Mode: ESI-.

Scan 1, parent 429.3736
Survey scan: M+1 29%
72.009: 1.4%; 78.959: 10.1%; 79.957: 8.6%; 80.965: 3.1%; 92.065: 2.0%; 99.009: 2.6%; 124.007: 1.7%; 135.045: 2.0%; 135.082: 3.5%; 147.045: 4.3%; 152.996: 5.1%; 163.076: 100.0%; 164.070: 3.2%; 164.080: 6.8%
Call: [M-H]- of C29H50O2: alpha-Tocopherol, Cc1c(C)c2c(c(C)c1O)CCC(C)(CCCC(C)CCCC(C)CCCC(C)C)O2, or an isomer much like it. Likely class: Prenol lipids. Confidence 0.98. Elutes at 3.2 min. Energy setting: 77.
Structure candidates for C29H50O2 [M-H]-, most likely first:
  alpha-Tocopherol, Cc1c(C)c2c(c(C)c1O)CCC(C)(CCCC(C)CCCC(C)CCCC(C)C)O2 43%
  CCCCCCC(C)CCCC(C)CCCC1(C)CCc2c(C)c(O)c(C)c(C)c2O1 15%
  CCC(CCCC(C)CCCC(C)C)CCC1(C)CCc2c(C)c(O)c(C)c(C)c2O1 8%
  Cc1c(C)c2c(c(C)c1O)CCC(C)(CCCC(C)CC(C)CCCCCC(C)C)O2 4%
  CCc1c(O)cc(C)c2c1CCC(C)(CCCC(C)CCCC(C)CCCC(C)C)O2 4%
  not listed 26%
Fragment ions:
  163.076 = C10H11O2-
  147.045 = C9H7O2-

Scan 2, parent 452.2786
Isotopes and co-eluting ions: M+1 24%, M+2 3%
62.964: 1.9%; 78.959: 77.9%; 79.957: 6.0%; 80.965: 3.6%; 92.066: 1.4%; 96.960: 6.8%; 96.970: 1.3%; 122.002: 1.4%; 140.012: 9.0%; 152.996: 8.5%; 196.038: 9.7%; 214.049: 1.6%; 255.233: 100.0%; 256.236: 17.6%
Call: [M-H]- of LPE 16:0, C21H44NO7P (rule-based lipid annotation). The spectrum gives chain length, not branching or attachment site. Elutes at 4.1 min. Energy setting: 77.
Fragment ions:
  255.233 = C16H31O2-
  196.038 = C5H11NO5P-
  152.996 = C3H6O5P-
  140.012 = C2H7NO4P-
  78.959 = O3P-

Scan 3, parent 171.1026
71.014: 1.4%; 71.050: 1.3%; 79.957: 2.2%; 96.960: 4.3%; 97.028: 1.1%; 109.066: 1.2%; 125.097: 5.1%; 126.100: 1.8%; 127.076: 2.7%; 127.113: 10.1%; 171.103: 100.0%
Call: The ion is C9H15O3-. Confidence 1.00. Elutes at 3.9 min. Energy setting: 77.
Fragment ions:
  171.103 = C9H15O3- precursor
  127.113 = C8H15O- (CO2 lost)
  127.076 = C7H11O2- (C2H4O lost)
  125.097 = C8H13O- (CH2O2 lost)
  109.066 = C7H9O- (C2H6O2 lost)
  97.028 = C5H5O2- (C4H10O lost)
  71.050 = C4H7O-
  71.014 = C3H3O2-

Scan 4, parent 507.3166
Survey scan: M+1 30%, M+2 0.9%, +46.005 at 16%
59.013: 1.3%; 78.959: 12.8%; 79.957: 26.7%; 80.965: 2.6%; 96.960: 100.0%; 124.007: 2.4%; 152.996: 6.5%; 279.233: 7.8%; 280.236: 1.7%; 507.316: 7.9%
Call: C29H47O5S-; most likely C29H48O5S as [M-H]-. No structure assigned. Confidence 0.98. Elutes at 3.3 min. Energy setting: 77.
Fragment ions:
  507.316 = C29H47O5S- precursor
  279.233 = C18H31O2-
  96.960 = HO4S-

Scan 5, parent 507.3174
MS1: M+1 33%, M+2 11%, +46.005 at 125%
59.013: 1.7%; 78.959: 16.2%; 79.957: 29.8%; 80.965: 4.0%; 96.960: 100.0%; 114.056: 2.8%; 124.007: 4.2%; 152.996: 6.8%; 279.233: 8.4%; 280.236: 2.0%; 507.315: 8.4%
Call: C29H47O5S-; most likely C29H48O5S as [M-H]-. No structure assigned. Confidence 0.98. Elutes at 4.0 min. Energy setting: 77.
Fragment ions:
  507.315 = C29H47O5S- precursor
  279.233 = C18H31O2-
  96.960 = HO4S-

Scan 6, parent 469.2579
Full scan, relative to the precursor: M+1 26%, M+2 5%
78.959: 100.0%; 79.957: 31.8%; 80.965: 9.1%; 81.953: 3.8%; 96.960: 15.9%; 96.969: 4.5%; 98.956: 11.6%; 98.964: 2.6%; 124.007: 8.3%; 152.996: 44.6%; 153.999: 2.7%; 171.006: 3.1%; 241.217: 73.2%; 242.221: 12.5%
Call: Lipid: LPG 15:0 (C21H43O9P, [M-H]-). The spectrum gives chain length, not branching or attachment site. Elutes at 3.7 min. Energy setting: 77.
Fragment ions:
  241.217 = C15H29O2-
  152.996 = C3H6O5P-
  96.969 = H2O4P-
  78.959 = O3P-

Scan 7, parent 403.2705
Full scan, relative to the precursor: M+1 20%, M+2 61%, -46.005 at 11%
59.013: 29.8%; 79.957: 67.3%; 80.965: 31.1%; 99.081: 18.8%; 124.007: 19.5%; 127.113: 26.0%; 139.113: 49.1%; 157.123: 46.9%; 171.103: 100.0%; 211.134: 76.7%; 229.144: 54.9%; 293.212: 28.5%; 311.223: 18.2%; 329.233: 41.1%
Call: The ion is C21H39O7-. Likely class: Fatty Acyls. Confidence 0.98. Elutes at 4.2 min. Energy setting: 77.
Fragment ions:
  329.233 = C18H33O5- (C3H6O2 lost)
  311.223 = C18H31O4- (C3H8O3 lost)
  293.212 = C18H29O3-
  229.144 = C12H21O4-
  211.134 = C12H19O3-
  171.103 = C9H15O3-
  157.123 = C9H17O2-
  139.113 = C9H15O-
  127.113 = C8H15O-
  99.081 = C6H11O-
  59.013 = C2H3O2-

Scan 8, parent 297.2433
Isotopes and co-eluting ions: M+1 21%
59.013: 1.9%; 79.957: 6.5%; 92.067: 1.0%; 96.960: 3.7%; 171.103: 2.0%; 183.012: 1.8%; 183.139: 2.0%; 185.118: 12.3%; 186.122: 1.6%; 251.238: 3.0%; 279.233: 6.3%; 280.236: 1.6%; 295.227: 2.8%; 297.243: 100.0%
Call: The ion is C18H33O3-. Likely class: Fatty Acyls. Confidence 1.00. Elutes at 3.6 min. Energy setting: 77.
Fragment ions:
  297.243 = C18H33O3- precursor
  279.233 = C18H31O2- (H2O lost)
  251.238 = C17H31O- (CH2O2 lost)
  185.118 = C10H17O3-
  183.139 = C11H19O2-
  171.103 = C9H15O3-
  59.013 = C2H3O2-

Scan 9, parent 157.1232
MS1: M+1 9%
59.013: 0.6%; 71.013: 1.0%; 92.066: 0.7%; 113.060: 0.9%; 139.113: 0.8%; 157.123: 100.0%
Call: C9H17O2-; most likely C9H18O2 as [M-H]-. No structure assigned. Confidence 0.79. Elutes at 4.4 min. Energy setting: 77.
Fragment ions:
  157.123 = C9H17O2- precursor
  139.113 = C9H15O- (H2O lost)
  113.060 = C6H9O2- (C3H8 lost)
  71.013 = C3H3O2- (C6H14 lost)
  59.013 = C2H3O2- (C7H14 lost)

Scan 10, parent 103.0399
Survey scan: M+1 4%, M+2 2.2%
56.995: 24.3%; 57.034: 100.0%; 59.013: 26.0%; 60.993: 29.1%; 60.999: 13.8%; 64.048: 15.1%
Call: The ion is C4H7O3-. Confidence 1.00. Elutes at 3.3 min. Energy setting: 77.
Fragment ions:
  60.993 = CHO3- (C3H6 lost)
  59.013 = C2H3O2- (C2H4O lost)
  57.034 = C3H5O- (CH2O2 lost)

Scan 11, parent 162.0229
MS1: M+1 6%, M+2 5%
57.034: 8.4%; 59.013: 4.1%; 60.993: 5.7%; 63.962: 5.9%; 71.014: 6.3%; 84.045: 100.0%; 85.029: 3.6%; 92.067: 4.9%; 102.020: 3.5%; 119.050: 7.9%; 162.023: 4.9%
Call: The ion is C5H8NO3S-. Confidence 1.00. Elutes at 3.7 min. Energy setting: 77.
Fragment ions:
  162.023 = C5H8NO3S- precursor
  84.045 = C4H6NO- (CH2O2S lost)
  71.014 = C3H3O2- (C2H5NOS lost)
  60.993 = CHO3-
  59.013 = C2H3O2-
  57.034 = C3H5O-

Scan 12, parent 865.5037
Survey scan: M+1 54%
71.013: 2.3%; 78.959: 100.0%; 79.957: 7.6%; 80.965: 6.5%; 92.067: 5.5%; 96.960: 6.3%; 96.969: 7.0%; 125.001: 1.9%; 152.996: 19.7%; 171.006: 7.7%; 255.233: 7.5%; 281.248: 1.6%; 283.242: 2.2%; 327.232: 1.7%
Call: No annotation. Elutes at 3.2 min. Energy setting: 77.

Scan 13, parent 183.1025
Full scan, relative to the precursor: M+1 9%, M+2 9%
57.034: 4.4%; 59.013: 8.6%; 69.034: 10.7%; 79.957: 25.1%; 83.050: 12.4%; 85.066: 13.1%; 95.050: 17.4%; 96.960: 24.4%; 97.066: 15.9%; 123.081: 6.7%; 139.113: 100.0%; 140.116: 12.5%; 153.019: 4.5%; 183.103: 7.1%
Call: The ion is C10H15O3-. Confidence 1.00. Elutes at 4.2 min. Energy setting: 77.
Fragment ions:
  183.103 = C10H15O3- precursor
  139.113 = C9H15O- (CO2 lost)
  123.081 = C8H11O- (C2H4O2 lost)
  97.066 = C6H9O- (C4H6O2 lost)
  95.050 = C6H7O- (C4H8O2 lost)
  85.066 = C5H9O- (C5H6O2 lost)
  83.050 = C5H7O-
  69.034 = C4H5O-
  59.013 = C2H3O2-
  57.034 = C3H5O-

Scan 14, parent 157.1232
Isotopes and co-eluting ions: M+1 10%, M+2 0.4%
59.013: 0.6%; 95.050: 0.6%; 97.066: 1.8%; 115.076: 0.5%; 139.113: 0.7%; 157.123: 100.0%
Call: C9H17O2-; most likely C9H18O2 as [M-H]-. No structure assigned. Confidence 0.94. Elutes at 3.9 min. Energy setting: 77.
Fragment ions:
  157.123 = C9H17O2- precursor
  139.113 = C9H15O- (H2O lost)
  115.076 = C6H11O2- (C3H6 lost)
  97.066 = C6H9O- (C3H8O lost)
  95.050 = C6H7O- (C3H10O lost)
  59.013 = C2H3O2- (C7H14 lost)

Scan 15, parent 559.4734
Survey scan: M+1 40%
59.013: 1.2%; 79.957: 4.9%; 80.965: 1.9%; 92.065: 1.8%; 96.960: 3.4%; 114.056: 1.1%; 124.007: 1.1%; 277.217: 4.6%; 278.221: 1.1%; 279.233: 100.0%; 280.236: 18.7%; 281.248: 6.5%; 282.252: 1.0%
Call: The ion is C36H63O4-. Likely class: Fatty Acyls. Confidence 0.99. Elutes at 3.6 min. Energy setting: 77.
Fragment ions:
  281.248 = C18H33O2-
  279.233 = C18H31O2-
  277.217 = C18H29O2-

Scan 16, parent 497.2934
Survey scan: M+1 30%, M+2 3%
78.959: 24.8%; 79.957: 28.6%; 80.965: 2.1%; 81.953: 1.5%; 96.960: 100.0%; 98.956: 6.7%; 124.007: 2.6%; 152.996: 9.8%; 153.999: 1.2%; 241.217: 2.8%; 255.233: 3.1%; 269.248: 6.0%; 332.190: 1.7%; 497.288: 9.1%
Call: C27H45O6S-; most likely C27H46O6S as [M-H]-. No structure assigned. Likely class: Steroids and steroid derivatives. Confidence 0.91. Elutes at 3.3 min. Energy setting: 77.
Structure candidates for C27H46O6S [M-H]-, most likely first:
  C=C(C)CCCC(COS(=O)(=O)O)C1CCC2C3CCC4C(O)C(O)CCC4(C)C3CCC12C 14%
  CC(C)C(CCC(C)C1CCC2C3C(O)C=C4CC(O)CCC4(C)C3CCC12C)OS(=O)(=O)O (in silico) 3%
  not listed 83%
Fragment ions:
  497.288 = C27H45O6S- precursor
  269.248 = C17H33O2-
  96.960 = HO4S-

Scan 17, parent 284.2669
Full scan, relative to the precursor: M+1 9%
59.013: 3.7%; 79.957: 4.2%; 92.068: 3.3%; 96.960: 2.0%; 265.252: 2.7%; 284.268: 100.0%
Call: Not annotated. Elutes at 3.2 min. Energy setting: 77.

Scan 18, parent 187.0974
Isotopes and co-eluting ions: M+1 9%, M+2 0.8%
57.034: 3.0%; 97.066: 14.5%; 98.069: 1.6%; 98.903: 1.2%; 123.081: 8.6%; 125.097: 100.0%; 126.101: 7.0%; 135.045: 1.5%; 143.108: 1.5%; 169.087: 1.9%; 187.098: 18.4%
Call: Level 2: Azelaic acid | C9H16O4 | [M-H]- | O=C(O)CCCCCCCC(=O)O. Class: Fatty Acyls. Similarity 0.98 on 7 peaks. Elutes at 3.2 min. Energy setting: 77.
Fragment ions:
  187.098 = C9H15O4- precursor
  169.087 = C9H13O3- (H2O lost)
  143.108 = C8H15O2- (CO2 lost)
  125.097 = C8H13O- (CH2O3 lost)
  123.081 = C8H11O- (CH2O2 + H2O lost)
  97.066 = C6H9O- (C3H6O3 lost)
  57.034 = C3H5O-

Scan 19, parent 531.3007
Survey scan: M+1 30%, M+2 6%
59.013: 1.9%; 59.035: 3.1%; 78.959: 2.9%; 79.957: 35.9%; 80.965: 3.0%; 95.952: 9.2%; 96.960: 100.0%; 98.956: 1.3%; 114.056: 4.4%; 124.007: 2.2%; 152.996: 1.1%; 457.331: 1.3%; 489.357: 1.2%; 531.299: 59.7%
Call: C27H47O8S-; most likely C27H48O8S as [M-H]-. No structure assigned. Likely class: Steroids and steroid derivatives. Confidence 0.95. Elutes at 3.8 min. Energy setting: 77.
Structure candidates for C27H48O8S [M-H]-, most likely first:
  CC(C)C(O)CCC(C)C1CC(OS(=O)(=O)O)C2C3CC(O)C4(O)CC(O)CCC4(C)C3CCC12C 7%
  5b-Cyprinol sulfate, CC(CCCC(CO)COS(=O)(=O)O)C1CCC2C3C(O)CC4CC(O)CCC4(C)C3CC(O)C12C 7%
  CC(C)CCCC(C)C1C(OS(=O)(=O)O)C(O)C2C3CC(O)C4(O)CC(O)CCC4(C)C3CCC21C 5%
  CC(CCCC(CO)COS(=O)(=O)O)C1CCC2C3C(O)CC4CC(O)CCC4(C)C3C(O)CC12C 3%
  not listed 78%
Fragment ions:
  531.299 = C27H47O8S- precursor
  96.960 = HO4S-

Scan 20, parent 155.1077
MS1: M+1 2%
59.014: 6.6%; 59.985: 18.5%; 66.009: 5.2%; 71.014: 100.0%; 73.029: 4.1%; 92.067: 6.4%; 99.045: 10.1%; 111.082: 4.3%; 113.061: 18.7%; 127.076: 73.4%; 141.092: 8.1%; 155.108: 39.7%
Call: The ion is C9H15O2-. Confidence 0.99. Elutes at 4.0 min. Energy setting: 77.
Fragment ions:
  155.108 = C9H15O2- precursor
  141.092 = C8H13O2- (CH2 lost)
  127.076 = C7H11O2- (C2H4 lost)
  113.061 = C6H9O2- (C3H6 lost)
  111.082 = C7H11O- (C2H4O lost)
  99.045 = C5H7O2- (C4H8 lost)
  73.029 = C3H5O2- (C6H10 lost)
  71.014 = C3H3O2- (C6H12 lost)
  59.014 = C2H3O2- (C7H12 lost)

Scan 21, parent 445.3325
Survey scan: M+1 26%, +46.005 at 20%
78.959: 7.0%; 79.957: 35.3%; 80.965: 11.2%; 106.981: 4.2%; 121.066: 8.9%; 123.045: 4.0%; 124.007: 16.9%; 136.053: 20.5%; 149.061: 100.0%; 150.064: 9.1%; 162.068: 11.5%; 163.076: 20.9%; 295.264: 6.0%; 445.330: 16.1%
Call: C28H45O4-; most likely C28H46O4 as [M-H]-. No structure assigned. Likely class: Prenol lipids. Confidence 0.99. Elutes at 3.5 min. Energy setting: 77.
Fragment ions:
  445.330 = C28H45O4- precursor
  295.264 = C19H35O2-
  163.076 = C10H11O2-
  162.068 = C10H10O2-•
  149.061 = C9H9O2-
  136.053 = C8H8O2-•
  123.045 = C7H7O2-
  121.066 = C8H9O-

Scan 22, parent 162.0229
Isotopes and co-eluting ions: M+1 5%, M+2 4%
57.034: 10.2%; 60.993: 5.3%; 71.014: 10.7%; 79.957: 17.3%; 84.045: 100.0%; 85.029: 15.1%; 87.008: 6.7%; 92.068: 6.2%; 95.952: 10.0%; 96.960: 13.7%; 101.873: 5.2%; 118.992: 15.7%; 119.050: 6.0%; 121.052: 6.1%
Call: Formula only (level 4): C5H9NO3S, [M-H]-. Elutes at 4.1 min. Energy setting: 77.
Fragment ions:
  87.008 = C3H3O3- (C2H5NS lost)
  85.029 = C4H5O2- (CH3NOS lost)
  84.045 = C4H6NO- (CH2O2S lost)
  71.014 = C3H3O2- (C2H5NOS lost)
  60.993 = CHO3-
  57.034 = C3H5O-

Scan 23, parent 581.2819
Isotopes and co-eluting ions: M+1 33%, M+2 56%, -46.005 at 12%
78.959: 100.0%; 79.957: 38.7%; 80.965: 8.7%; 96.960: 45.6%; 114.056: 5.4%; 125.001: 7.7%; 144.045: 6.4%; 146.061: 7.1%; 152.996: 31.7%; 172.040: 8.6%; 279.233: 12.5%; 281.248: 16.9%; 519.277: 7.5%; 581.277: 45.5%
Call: Unknown. Elutes at 3.9 min. Energy setting: 77.

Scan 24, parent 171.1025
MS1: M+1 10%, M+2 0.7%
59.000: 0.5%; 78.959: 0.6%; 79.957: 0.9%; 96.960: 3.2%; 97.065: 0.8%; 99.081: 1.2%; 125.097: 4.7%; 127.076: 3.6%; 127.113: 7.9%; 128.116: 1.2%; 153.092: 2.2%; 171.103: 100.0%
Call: The ion is C9H15O3-. Confidence 1.00. Elutes at 3.5 min. Energy setting: 77.
Fragment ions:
  171.103 = C9H15O3- precursor
  153.092 = C9H13O2- (H2O lost)
  127.113 = C8H15O- (CO2 lost)
  127.076 = C7H11O2- (C2H4O lost)
  125.097 = C8H13O- (CH2O2 lost)
  99.081 = C6H11O- (C3H4O2 lost)
  97.065 = C6H9O- (C3H6O2 lost)

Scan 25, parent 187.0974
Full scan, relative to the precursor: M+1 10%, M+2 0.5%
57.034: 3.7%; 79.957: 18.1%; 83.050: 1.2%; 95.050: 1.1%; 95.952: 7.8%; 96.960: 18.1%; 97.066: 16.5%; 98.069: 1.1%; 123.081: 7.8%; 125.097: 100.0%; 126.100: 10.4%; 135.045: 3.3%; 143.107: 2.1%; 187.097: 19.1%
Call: Neutral formula C9H16O4 ([M-H]-); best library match Azelaic acid, SMILES O=C(O)CCCCCCCC(=O)O. In shorthand, FA 9:1;O2. Class: Lipids and lipid-like molecules > Fatty Acyls. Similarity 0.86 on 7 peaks. Elutes at 3.6 min. Energy setting: 77.
Fragment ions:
  187.097 = C9H15O4- precursor
  143.107 = C8H15O2- (CO2 lost)
  125.097 = C8H13O- (CH2O3 lost)
  123.081 = C8H11O- (CH2O2 + H2O lost)
  97.066 = C6H9O- (C3H6O3 lost)
  57.034 = C3H5O-

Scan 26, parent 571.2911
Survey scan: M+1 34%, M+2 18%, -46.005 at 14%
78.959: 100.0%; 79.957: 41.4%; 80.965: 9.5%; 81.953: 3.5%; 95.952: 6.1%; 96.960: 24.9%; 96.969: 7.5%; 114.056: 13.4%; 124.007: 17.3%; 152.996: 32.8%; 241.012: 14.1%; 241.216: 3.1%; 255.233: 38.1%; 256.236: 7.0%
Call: Level 3: LPI 16:0 | C25H49O12P | [M-H]-. Branching and the place of the chain on the backbone are not determined. Elutes at 4.2 min. Energy setting: 77.
Fragment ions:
  255.233 = C16H31O2-
  241.012 = C6H10O8P-
  152.996 = C3H6O5P-
  96.969 = H2O4P-
  78.959 = O3P-

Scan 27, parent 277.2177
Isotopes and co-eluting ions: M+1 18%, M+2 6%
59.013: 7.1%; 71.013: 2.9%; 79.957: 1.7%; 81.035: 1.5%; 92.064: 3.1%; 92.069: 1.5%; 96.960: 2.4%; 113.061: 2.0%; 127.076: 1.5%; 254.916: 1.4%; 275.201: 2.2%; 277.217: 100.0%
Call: C18H29O2-; most likely C18H30O2 as [M-H]-. No structure assigned. Likely class: Fatty Acyls. Confidence 0.93. Elutes at 3.4 min. Energy setting: 77.
Fragment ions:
  277.217 = C18H29O2- precursor
  127.076 = C7H11O2-
  113.061 = C6H9O2-
  92.064 = C7H8-•
  81.035 = C5H5O-
  71.013 = C3H3O2-
  59.013 = C2H3O2-

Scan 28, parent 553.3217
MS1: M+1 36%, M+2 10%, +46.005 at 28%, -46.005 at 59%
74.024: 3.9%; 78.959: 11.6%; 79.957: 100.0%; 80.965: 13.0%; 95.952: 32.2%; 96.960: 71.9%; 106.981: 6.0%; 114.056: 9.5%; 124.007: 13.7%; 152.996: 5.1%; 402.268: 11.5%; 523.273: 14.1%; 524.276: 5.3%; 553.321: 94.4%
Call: No confident match or formula. Elutes at 3.8 min. Energy setting: 77.

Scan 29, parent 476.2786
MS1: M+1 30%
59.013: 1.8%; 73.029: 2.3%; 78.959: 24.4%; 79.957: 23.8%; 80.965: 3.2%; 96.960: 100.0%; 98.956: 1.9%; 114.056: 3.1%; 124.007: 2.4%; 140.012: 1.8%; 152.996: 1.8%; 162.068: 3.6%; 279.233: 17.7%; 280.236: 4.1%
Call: Lipid: LPE 18:2 (C23H44NO7P, [M-H]-). Elutes at 4.0 min. Energy setting: 77.
Fragment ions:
  279.233 = C18H31O2-
  78.959 = O3P-

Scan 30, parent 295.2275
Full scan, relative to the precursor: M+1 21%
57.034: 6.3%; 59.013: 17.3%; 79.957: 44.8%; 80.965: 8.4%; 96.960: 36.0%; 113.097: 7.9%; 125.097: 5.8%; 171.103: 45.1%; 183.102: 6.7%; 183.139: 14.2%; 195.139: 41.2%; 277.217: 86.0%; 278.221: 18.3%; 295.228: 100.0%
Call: The ion is C18H31O3-. Confidence 1.00. Elutes at 3.7 min. Energy setting: 77.
Fragment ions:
  295.228 = C18H31O3- precursor
  277.217 = C18H29O2- (H2O lost)
  195.139 = C12H19O2-
  183.139 = C11H19O2-
  183.102 = C10H15O3-
  171.103 = C9H15O3-
  125.097 = C8H13O-
  113.097 = C7H13O-
  59.013 = C2H3O2-
  57.034 = C3H5O-

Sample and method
Species named by the depositors: Mus musculus
Acquired on: Thermo Q Exactive Orbitrap
Sample: chromatography: HILIC; Merck SeQuant ZIC-pHILIC (150 x 2.1mm,5um); material: Feces
Title: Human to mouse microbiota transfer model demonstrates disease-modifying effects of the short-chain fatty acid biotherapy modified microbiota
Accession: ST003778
